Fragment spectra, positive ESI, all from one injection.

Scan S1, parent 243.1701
70.0652; 23 = C4H8N+
83.8984; 8
84.0444; 15 = C4H6NO+
84.0807; 43 = C5H10N+
86.0964; 17 = C5H12N+
98.0598; 60 = C5H8NO+
98.0964; 100 = C6H12N+
126.0548; 12 = C6H8NO2+
Composition C12H23N2O3+; not identified further. RT 567 s. CE 50.

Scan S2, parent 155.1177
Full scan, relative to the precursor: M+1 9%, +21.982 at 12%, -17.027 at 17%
84.0808; 42 = C5H10N+ (C3H5NO lost)
86.0965; 100 = C5H12N+ (C3H3NO lost)
155.1173; 50 = C8H15N2O+ precursor
Composition C8H15N2O+; not identified further. RT 567 s. CE 50.

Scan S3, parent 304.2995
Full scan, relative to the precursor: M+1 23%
58.0651; 41 = C3H8N+
91.0542; 100 = C7H7+
212.2373; 23 = C14H30N+ (C7H8 lost)
217.8826; 2
298.2136; 2
304.2997; 32 = C21H38N+ precursor
Composition C21H38N+; not identified further. Likely class: Benzene and substituted derivatives. RT 568 s. CE 50.

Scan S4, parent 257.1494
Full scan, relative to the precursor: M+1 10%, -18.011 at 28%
55.9501; 4
70.0651; 26 = C4H8N+
80.0293; 4
84.0806; 10 = C5H10N+
93.8641; 5
98.0600; 47 = C5H8NO+
98.0964; 100 = C6H12N+
126.0552; 11 = C6H8NO2+
Likely formula C12H20N2O4 ([M+H]+, ion C12H21N2O4+). Likely class: Carboxylic acids and derivatives. RT 568 s. CE 50.
Chance of each structure for C12H20N2O4 [M+H]+: CCC(C)C(NC(=O)CN1CCCC1=O)C(=O)O 10% | CC(C)CC(NC(=O)C1CCCN1C=O)C(=O)O (in silico) 6% | CCC(C)C(NC(=O)C1CCCN1C=O)C(=O)O (in silico) 5% | CC(C)CC(NC(=O)CN1CCCC1=O)C(=O)O 3% | not listed 76%

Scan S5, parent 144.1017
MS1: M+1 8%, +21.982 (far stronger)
56.0495; 6 = C3H6N+ (C4H8O2 lost)
70.0651; 19 = C4H8N+ (C3H6O2 lost)
72.0814; 4 = C4H10N+ (C3H4O2 lost)
98.0600; 20 = C5H8NO+ (C2H6O lost)
98.0963; 100 = C6H12N+ (CH2O2 lost)
144.1021; 30 = C7H14NO2+ precursor
Composition C7H14NO2+; not identified further. RT 568 s. CE 50.

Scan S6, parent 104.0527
56.0494; 100 = C3H6N+ (CH4S lost)
57.0335; 6
58.0651; 21 = C3H8N+ (CH2S lost)
61.0107; 65 = C2H5S+ (C2H5N lost)
87.0440; 8
Composition C4H10NS+; not identified further. Possibly formed in the source. RT 568 s. CE 50.

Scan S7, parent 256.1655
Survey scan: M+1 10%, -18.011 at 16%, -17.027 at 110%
72.0809; 48 = C4H10N+
84.0807; 49 = C5H10N+
86.0957; 35 = C5H12N+
99.0917; 31 = C5H11N2+
112.0758; 51 = C6H10NO+
127.0869; 54 = C6H11N2O+
141.1705; 30
176.0676; 26
211.1449; 100 = C11H19N2O2+ (CH3NO lost)
228.1695; 34
Composition C12H22N3O3+; not identified further. RT 568 s. CE 50.

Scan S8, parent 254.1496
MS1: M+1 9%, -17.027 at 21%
70.0651; 62 = C4H8N+
84.0808; 22 = C5H10N+
125.0707; 48 = C6H9N2O+
195.1133; 30 = C10H15N2O2+ (C2H5NO lost)
209.1277; 100 = C11H17N2O2+ (CH3NO lost)
Composition C12H20N3O3+; not identified further. RT 568 s. CE 50.

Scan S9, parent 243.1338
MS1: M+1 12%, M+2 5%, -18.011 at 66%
70.0651; 26 = C4H8N+
84.0445; 12 = C4H6NO+
84.0808; 48 = C5H10N+
86.0967; 21 = C5H12N+
98.0598; 52 = C5H8NO+
98.0963; 100 = C6H12N+
126.0550; 15 = C6H8NO2+
Composition C11H19N2O4+; not identified further. RT 569 s. CE 50.

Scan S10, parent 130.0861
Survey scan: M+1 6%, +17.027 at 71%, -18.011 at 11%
56.0495; 9 = C3H6N+ (C3H6O2 lost)
66.9421; 2
84.0443; 55 = C4H6NO+ (C2H6O lost)
84.0807; 100 = C5H10N+ (CH2O2 lost)
85.0843; 3
109.1325; 2
130.0862; 23 = C6H12NO2+ precursor
Composition C6H12NO2+; not identified further. RT 569 s. CE 50.

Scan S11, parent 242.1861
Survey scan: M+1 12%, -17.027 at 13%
72.0804; 22 = C4H10N+
84.0807; 76 = C5H10N+
85.0397; 42 = C3H5N2O+
86.0966; 62 = C5H12N+
112.0756; 30 = C6H10NO+
113.0355; 20
113.1081; 29 = C6H13N2+
141.1021; 41 = C7H13N2O+
196.0607; 60
197.1650; 35 = C11H21N2O+ (CH3NO lost)
225.1596; 100 = C12H21N2O2+ (NH3 lost)
242.1851; 22 = C12H24N3O2+ precursor
Composition C12H24N3O2+; not identified further. RT 569 s. CE 50.

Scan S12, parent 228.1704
70.0649; 38 = C4H8N+
72.0808; 82 = C4H10N+
84.0809; 100 = C5H10N+
99.0553; 30 = C4H7N2O+
99.0916; 38 = C5H11N2+
112.0757; 47 = C6H10NO+
127.0862; 52 = C6H11N2O+
183.1128; 35 = C9H15N2O2+ (C2H7N lost)
183.1483; 33 = C10H19N2O+ (CH3NO lost)
211.1446; 76 = C11H19N2O2+ (NH3 lost)
Composition C11H22N3O2+; not identified further. RT 569 s. CE 50.

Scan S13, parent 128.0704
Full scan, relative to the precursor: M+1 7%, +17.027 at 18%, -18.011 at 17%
55.0544; 40 = C4H7+ (C2H3NO2 lost)
63.0288; 14
70.0652; 31 = C4H8N+ (C2H2O2 lost)
82.0650; 100 = C5H8N+ (CH2O2 lost)
100.0758; 48 = C5H10NO+ (CO lost)
128.0709; 39 = C6H10NO2+ precursor
Likely formula C6H9NO2 ([M+H]+, ion C6H10NO2+). RT 569 s. CE 50.

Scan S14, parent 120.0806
42.0337; 1
42.0435; 1
56.0494; 24 = C3H6N+ (C5H4 lost)
57.0336; 1
74.0600; 28
77.0383; 3 = C6H5+ (C2H5N lost)
91.0539; 6 = C7H7+ (CH3N lost)
93.0698; 8 = C7H9+ (HCN lost)
102.0547; 6
103.0541; 47 = C8H7+ (NH3 lost)
120.0807; 100 = C8H10N+ precursor
Composition C8H10N+; not identified further. Possibly formed in the source. RT 570 s. CE 50.

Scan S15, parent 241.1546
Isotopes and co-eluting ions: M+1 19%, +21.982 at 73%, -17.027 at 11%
55.0542; 22 = C4H7+
69.0698; 15 = C5H9+
70.0652; 21 = C4H8N+
72.0805; 100 = C4H10N+
79.9011; 12
82.0649; 25 = C5H8N+
85.0393; 13 = C3H5N2O+
86.0965; 68 = C5H12N+
127.0860; 13 = C6H11N2O+
155.0518; 15
194.8712; 12
241.1556; 38 = C12H21N2O3+ precursor
Composition C12H21N2O3+; not identified further. RT 570 s. CE 50.

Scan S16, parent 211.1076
56.0494; 8 = C3H6N+
70.0649; 82 = C4H8N+
72.0807; 17 = C4H10N+
80.0608; 8
84.0444; 13 = C4H6NO+
86.0964; 10 = C5H12N+
98.0601; 100 = C5H8NO+
111.0555; 16 = C5H7N2O+
126.0549; 12 = C6H8NO2+ (C4H7NO lost)
211.1082; 7 = C10H15N2O3+ precursor
Composition C10H15N2O3+; not identified further. RT 570 s. CE 50.
Chance of each structure for C10H14N2O3 [M+H]+: Cyclic-Pro-hyp, O=C1C2CC(O)CN2C(=O)C2CCCN12 10% | not listed 90%

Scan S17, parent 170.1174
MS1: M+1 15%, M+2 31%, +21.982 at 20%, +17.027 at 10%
57.9513; 42
70.0652; 76 = C4H8N+
72.0807; 61 = C4H10N+ (C5H6O2 lost)
74.8960; 42
103.9575; 51
170.1177; 100 = C9H16NO2+ precursor
Composition C9H16NO2+; not identified further. RT 570 s. CE 50.

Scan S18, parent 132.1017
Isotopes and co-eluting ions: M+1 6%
41.0385; 5 = C3H5+ (C3H9NO2 lost)
43.0542; 3 = C3H7+ (C3H7NO2 lost)
44.0494; 15 = C2H6N+ (C4H8O2 lost)
56.0494; 8
57.0334; 26
58.0287; 7
58.0652; 3
68.0495; 4
69.0697; 8 = C5H9+ (CH5NO2 lost)
84.0445; 3
86.0602; 4
86.0964; 100 = C5H12N+ (CH2O2 lost)
114.0550; 2
132.1009; 3 = C6H14NO2+ precursor
Level 3: C6H13NO2 | [M+H]+ | Leucine or isomer | OC(=O)C(N)CC(C)C The isomer Norleucine (CCCCC(N)C(=O)O) fits about as well. RT 570 s. CE 50.

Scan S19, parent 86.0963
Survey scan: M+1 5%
40.9148; 1
41.0385; 9 = C3H5+ (C2H7N lost)
42.0338; 1
43.0542; 8 = C3H7+ (C2H5N lost)
44.0494; 28 = C2H6N+ (C3H6 lost)
48.9631; 1
57.0572; 2
58.0649; 1 = C3H8N+ (C2H4 lost)
62.9537; 1
69.0332; 2
69.0698; 13 = C5H9+ (NH3 lost)
86.0964; 100 = C5H12N+ precursor
Composition C5H12N+; not identified further. Possibly formed in the source. RT 570 s. CE 50.

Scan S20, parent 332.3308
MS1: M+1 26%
58.0650; 37 = C3H8N+
84.0808; 3
91.0541; 100 = C7H7+
129.1021; 2
240.2683; 24 = C16H34N+ (C7H8 lost)
332.3309; 40 = C23H42N+ precursor
Composition C23H42N+; not identified further. RT 571 s. CE 50.

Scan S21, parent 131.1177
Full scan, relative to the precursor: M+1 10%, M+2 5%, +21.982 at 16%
41.0387; 12 = C3H5+ (C3H10N2O lost)
46.0288; 36 = CH4NO+ (C5H11N lost)
47.0744; 10
58.0286; 23 = C2H4NO+ (C4H11N lost)
69.0698; 54 = C5H9+ (CH6N2O lost)
85.0479; 11
85.0843; 26
86.0963; 100 = C5H12N+ (CH3NO lost)
103.0541; 23
114.0915; 41 = C6H12NO+ (NH3 lost)
Likely formula C6H14N2O ([M+H]+, ion C6H15N2O+). RT 571 s. CE 50.
Chance of each structure for C6H14N2O [M+H]+: N-(5-aminopentyl)formamide, NCCCCCNC=O 45% | not listed 55%

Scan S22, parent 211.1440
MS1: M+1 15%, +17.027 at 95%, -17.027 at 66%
70.0650; 64 = C4H8N+
84.0443; 15 = C4H6NO+
98.0600; 100 = C5H8NO+
111.0557; 13 = C5H7N2O+
126.0558; 10 = C6H8NO2+ (C5H11N lost)
Composition C11H19N2O2+; not identified further. Likely class: Carboxylic acids and derivatives. RT 571 s. CE 50.

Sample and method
MS platform: Thermo Orbitrap Exploris 240
Run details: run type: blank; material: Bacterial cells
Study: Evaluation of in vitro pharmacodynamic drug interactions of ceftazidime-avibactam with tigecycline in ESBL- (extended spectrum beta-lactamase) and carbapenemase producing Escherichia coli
